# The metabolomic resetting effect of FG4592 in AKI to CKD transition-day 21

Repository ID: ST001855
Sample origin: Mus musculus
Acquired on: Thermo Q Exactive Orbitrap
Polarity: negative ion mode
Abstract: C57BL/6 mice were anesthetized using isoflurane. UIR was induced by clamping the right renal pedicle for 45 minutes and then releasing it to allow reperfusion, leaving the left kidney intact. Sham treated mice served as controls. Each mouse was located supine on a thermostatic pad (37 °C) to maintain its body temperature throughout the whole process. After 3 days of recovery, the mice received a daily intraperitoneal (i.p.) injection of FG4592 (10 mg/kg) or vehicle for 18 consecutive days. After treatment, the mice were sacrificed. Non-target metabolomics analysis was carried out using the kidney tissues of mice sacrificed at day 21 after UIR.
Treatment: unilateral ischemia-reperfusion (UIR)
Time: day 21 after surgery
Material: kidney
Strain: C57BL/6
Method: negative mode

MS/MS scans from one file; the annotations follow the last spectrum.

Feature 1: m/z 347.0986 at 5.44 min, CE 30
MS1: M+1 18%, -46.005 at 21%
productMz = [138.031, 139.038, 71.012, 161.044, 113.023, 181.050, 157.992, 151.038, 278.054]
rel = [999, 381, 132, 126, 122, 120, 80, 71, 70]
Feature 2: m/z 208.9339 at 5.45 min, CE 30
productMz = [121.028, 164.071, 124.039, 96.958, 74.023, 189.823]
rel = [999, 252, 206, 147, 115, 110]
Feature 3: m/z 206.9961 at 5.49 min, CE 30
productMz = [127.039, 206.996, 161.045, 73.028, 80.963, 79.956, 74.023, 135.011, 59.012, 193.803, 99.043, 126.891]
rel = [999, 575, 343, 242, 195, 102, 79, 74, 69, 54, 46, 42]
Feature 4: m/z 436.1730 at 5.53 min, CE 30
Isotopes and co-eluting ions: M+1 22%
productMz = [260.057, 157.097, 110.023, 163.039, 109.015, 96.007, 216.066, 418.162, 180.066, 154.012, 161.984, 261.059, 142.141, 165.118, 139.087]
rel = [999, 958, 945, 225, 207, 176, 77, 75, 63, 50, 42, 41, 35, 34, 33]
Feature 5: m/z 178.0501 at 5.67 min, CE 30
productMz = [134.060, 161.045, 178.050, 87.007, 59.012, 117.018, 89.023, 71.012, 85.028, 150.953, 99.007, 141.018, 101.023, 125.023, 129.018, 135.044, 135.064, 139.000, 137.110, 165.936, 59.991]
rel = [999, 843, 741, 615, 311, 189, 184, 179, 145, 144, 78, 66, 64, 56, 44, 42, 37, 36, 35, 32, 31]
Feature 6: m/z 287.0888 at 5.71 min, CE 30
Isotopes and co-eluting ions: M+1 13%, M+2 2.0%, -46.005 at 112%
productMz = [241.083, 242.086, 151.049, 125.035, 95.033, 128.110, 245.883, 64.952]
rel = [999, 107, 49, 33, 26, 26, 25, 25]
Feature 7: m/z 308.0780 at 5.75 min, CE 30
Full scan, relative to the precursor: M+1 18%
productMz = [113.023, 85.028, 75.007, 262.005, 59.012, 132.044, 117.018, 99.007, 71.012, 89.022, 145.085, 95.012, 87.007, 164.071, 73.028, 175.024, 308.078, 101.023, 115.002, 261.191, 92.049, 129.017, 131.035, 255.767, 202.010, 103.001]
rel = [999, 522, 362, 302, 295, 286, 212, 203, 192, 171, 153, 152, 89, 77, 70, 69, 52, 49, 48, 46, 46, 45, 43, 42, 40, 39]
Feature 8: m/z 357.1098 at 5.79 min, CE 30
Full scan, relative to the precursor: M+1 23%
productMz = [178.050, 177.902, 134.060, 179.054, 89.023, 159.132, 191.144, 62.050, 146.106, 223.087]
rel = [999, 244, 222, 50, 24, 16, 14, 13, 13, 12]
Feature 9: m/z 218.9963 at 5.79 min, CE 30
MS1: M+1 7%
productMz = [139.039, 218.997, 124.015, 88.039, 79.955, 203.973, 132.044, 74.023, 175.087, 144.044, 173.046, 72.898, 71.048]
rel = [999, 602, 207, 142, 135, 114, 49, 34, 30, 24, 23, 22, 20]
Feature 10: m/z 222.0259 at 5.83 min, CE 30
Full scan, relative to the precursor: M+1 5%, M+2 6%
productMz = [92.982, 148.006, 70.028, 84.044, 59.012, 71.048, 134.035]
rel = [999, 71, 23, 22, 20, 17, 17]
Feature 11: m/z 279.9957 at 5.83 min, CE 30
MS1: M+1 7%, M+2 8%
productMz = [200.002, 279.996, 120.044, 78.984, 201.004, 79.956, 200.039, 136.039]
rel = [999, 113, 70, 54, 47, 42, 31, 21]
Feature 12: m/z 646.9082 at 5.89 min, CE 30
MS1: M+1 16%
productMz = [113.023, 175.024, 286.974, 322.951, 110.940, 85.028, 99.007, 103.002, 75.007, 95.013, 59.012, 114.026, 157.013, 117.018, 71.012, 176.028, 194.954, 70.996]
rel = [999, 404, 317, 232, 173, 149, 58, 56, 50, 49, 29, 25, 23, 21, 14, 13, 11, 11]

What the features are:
1 (347.0986): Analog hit: Arbutin | OCC1OC(Oc2ccc(O)cc2)C(O)C(O)C1O | [M+HCOO]- | delta +30.0106 | +CH2O. Ion C14H19O10-, neutral C13H18O8. The link is tentative.
Annotated peaks: m/z 181.050 C9H9O4-; m/z 161.044 C6H9O5-; m/z 151.038 C8H7O3-; m/z 139.038 C7H7O3-; m/z 113.023 C5H5O3-; m/z 71.012 C3H3O2-
2 (208.9339): Unknown.
3 (206.9961): Likely formula C6H8O6S ([M-H]-, ion C6H7O6S-). Estimated probability 0.93.
Annotated peaks: m/z 206.996 precursor; m/z 135.011 C4H7O3S-; m/z 127.039 C6H7O3-; m/z 99.043 C5H7O2-; m/z 80.963 HO3S-; m/z 73.028 C3H5O2-; m/z 59.012 C2H3O2-
Candidates for C6H8O6S [M-H]-, with the chance of each: 43% furaneol sulfate, CC1=C(OS(=O)(=O)O)C(=O)C(C)O1; 35% 4.5-Dimethyl-3-hydroxy-2,5-dihydrofuran-2-one sulfate, CC1=C(OS(=O)(=O)O)C(=O)OC1C; 22% something else
4 (436.1730): Likely formula C20H27N3O8 ([M-H]-, ion C20H26N3O8-).
Annotated peaks: m/z 418.162 C20H24N3O7-; m/z 260.057 C13H10NO5-; m/z 216.066 C12H10NO3-; m/z 180.066 C9H10NO3-; m/z 163.039 C9H7O3-; m/z 157.097 C7H13N2O2-; m/z 154.012 C6H4NO4-; m/z 110.023 C5H4NO2-; m/z 96.007 C4H2NO2-
Candidates for C20H27N3O8 [M-H]-, with the chance of each: 22% CC(=O)NC(C(=O)NC(CC(=O)O)C(=O)NC(Cc1ccc(O)cc1)C(=O)O)C(C)C (in silico); 78% something else
5 (178.0501): No confident match or formula.
6 (287.0888): Ion formula C11H15N2O7-; adduct and structure open. Class: Pyrimidine nucleosides.
Annotated peaks: m/z 241.083 C10H13N2O5-; m/z 151.049 C7H7N2O2-
7 (308.0780): Likely formula C14H15NO7 ([M-H]-, ion C14H14NO7-). Class: Organooxygen compounds. Estimated probability 0.97.
Annotated peaks: m/z 308.078 precursor; m/z 175.024 C6H7O6-; m/z 164.071 C9H10NO2-; m/z 132.044 C8H6NO-; m/z 131.035 C5H7O4-; m/z 129.017 C5H5O4-; m/z 117.018 C4H5O4-; m/z 115.002 C4H3O4-; m/z 113.023 C5H5O3-; m/z 101.023 C4H5O3-; m/z 99.007 C4H3O3-; m/z 95.012 C5H3O2-; m/z 92.049 C6H6N-; m/z 89.022 C3H5O3-; m/z 87.007 C3H3O3-; m/z 85.028 C4H5O2-; m/z 75.007 C2H3O3-; m/z 73.028 C3H5O2-; m/z 71.012 C3H3O2-; m/z 59.012 C2H3O2-
Candidates for C14H15NO7 [M-H]-, with the chance of each: 14% Indoxyl-beta-glucuronide, O=C(O)C1OC(Oc2c[nH]c3ccccc23)C(O)C(O)C1O; 86% something else
8 (357.1098): Ion formula C18H17N2O6-; adduct and structure open.
Annotated peaks: m/z 178.050 C9H8NO3-; m/z 134.060 C8H8NO-
9 (218.9963): Likely formula C7H8O6S ([M-H]-, ion C7H7O6S-). Class: Organic sulfuric acids and derivatives.
Annotated peaks: m/z 218.997 precursor; m/z 139.039 C7H7O3-
Candidates for C7H8O6S [M-H]-, with the chance of each: 8% Methylpyrogallol sulfate 2, COc1cccc(OS(=O)(=O)O)c1O; 8% Methylpyrogallol sulfate 1, COc1cccc(O)c1OS(=O)(=O)O; 4% (4-hydroxy-2-methoxyphenyl) hydrogen sulfate, COc1cc(O)ccc1OS(=O)(=O)O; 4% 2-methylpyrogallol sulfate, COc1c(O)cccc1OS(=O)(=O)O; 76% something else
10 (222.0259): Likely formula C7H13NO3S2 ([M-H]-, ion C7H12NO3S2-). Class: Carboxylic acids and derivatives. Estimated probability 0.99.
Annotated peaks: m/z 148.006 C4H6NO3S-; m/z 92.982 C2H5S2-
Candidates for C7H13NO3S2 [M-H]-, with the chance of each: 46% 2-acetamido-3-(methylsulfanylmethylsulfanyl)propanoic acid, CSCSCC(NC(C)=O)C(=O)O; 54% something else
11 (279.9957): Likely formula C8H11NO6S2 ([M-H]-, ion C8H10NO6S2-).
Annotated peaks: m/z 279.996 precursor; m/z 120.044 C7H6NO-; m/z 78.984 CH3O2S-
12 (646.9082): Ion formula C16H21Cl6O14-; adduct and structure open. Class: Organooxygen compounds. Another ion of the same compound would help confirm this. Estimated probability 0.98.
Annotated peaks: m/z 175.024 C6H7O6-; m/z 113.023 C5H5O3-; m/z 110.940 C2HCl2O-; m/z 103.002 C3H3O4-; m/z 99.007 C4H3O3-; m/z 95.013 C5H3O2-; m/z 85.028 C4H5O2-; m/z 75.007 C2H3O3-
